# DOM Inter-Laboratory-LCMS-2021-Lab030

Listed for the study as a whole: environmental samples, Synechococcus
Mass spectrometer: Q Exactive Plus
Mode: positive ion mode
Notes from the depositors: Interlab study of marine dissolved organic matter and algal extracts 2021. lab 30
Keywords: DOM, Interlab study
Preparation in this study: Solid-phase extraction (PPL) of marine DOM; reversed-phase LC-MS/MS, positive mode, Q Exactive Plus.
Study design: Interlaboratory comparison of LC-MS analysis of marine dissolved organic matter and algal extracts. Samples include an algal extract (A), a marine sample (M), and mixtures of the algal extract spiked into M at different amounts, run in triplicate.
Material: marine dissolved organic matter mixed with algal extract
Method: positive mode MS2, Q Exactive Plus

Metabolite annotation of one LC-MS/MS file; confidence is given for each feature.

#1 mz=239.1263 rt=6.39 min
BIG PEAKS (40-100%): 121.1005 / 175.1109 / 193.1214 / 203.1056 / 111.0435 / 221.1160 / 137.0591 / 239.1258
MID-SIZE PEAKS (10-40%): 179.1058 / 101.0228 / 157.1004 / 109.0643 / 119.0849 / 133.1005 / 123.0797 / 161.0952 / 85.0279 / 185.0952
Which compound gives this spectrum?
Composition C13H19O4+; not identified further. (p = 1.00)

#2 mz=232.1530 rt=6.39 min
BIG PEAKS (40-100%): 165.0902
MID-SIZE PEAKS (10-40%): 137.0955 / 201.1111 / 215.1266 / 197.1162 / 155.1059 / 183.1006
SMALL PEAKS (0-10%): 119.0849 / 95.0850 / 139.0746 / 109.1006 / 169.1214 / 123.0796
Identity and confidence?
Composition C11H22NO4+; not identified further. (p = 1.00)

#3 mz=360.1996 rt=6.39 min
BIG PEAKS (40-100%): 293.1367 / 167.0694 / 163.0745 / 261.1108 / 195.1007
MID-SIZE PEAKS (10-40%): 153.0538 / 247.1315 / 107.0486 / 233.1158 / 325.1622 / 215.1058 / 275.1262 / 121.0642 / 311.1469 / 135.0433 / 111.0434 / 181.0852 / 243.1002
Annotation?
Likely formula C17H26O7 ([M+NH4]+, ion C17H30NO7+). (p = 0.99)

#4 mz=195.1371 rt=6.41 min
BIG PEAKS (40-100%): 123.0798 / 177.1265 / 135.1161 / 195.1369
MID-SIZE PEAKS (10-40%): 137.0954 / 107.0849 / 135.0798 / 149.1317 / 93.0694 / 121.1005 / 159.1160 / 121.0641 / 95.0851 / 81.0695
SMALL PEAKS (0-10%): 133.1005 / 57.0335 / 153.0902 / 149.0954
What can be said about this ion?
Composition C12H19O2+; not identified further. (p = 1.00)

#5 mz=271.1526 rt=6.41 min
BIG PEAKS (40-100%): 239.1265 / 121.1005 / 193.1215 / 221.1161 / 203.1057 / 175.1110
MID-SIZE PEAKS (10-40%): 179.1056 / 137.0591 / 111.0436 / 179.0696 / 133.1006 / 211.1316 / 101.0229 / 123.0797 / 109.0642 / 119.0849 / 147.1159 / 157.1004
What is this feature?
Composition C14H23O5+; not identified further. (p = 1.00)

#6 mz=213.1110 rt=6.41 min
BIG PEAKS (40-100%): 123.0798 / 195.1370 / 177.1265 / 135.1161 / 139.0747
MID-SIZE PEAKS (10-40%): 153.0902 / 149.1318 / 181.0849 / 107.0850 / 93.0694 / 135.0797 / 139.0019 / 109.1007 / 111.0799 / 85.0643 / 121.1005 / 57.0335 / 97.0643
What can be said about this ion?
Composition C11H17O4+; not identified further. (p = 0.99)

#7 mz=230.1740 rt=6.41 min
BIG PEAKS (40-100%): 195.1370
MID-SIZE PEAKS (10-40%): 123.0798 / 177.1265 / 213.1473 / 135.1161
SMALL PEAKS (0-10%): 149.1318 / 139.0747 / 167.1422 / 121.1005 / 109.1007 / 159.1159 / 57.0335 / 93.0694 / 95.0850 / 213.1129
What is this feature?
Likely formula C12H20O3 ([M+NH4]+, ion C12H24NO3+). (p = 0.98)

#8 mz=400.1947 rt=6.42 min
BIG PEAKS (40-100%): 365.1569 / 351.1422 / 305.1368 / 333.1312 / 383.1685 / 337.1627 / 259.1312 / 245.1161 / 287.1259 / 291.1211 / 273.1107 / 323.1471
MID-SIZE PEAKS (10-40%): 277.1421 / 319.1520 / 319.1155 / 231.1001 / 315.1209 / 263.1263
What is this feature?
Main product ions: 365.1569 C19H25O7+, 351.1422 C18H23O7+, 305.1368 C17H21O5+. Likely formula C19H26O8 ([M+NH4]+, ion C19H30NO8+). (p = 0.96)

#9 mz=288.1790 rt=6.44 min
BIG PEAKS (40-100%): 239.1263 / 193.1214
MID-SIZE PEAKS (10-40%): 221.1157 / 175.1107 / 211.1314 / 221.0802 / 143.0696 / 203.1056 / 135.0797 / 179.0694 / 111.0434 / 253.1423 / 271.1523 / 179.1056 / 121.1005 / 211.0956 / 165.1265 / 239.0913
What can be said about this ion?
Assigned ions: 239.1263 C13H19O4+, 221.1157 C13H17O3+, 211.1314 C12H19O3+, 193.1214 C12H17O2+, 175.1107 C12H15O+, 143.0696 C7H11O3+. Composition C14H26NO5+; not identified further. (p = 1.00)

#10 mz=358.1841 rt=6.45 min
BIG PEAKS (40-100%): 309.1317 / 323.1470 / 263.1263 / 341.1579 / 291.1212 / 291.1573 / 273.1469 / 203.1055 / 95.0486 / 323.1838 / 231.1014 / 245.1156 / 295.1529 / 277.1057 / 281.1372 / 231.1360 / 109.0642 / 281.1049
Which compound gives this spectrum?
Fragments: 323.1470 C17H23O6+, 309.1317 C16H21O6+. Likely formula C17H24O7 ([M+NH4]+, ion C17H28NO7+). (p = 0.99)

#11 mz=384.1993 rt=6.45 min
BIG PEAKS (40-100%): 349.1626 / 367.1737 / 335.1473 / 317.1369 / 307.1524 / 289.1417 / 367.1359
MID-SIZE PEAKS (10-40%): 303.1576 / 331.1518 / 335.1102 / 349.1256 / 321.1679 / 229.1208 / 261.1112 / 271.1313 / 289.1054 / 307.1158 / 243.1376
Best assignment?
Likely formula C19H26O7 ([M+NH4]+, ion C19H30NO7+). (p = 0.98)

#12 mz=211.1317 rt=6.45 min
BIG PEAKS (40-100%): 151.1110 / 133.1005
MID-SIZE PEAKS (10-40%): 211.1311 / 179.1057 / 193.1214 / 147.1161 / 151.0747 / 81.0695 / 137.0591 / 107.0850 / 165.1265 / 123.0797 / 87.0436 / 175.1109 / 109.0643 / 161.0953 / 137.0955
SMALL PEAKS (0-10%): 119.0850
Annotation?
Assigned ions: 193.1214 C12H17O2+, 179.1057 C11H15O2+, 151.1110 C10H15O+, 151.0747 C9H11O2+, 147.1161 C11H15+, 133.1005 C10H13+. Composition C12H19O3+; not identified further. (p = 1.00)
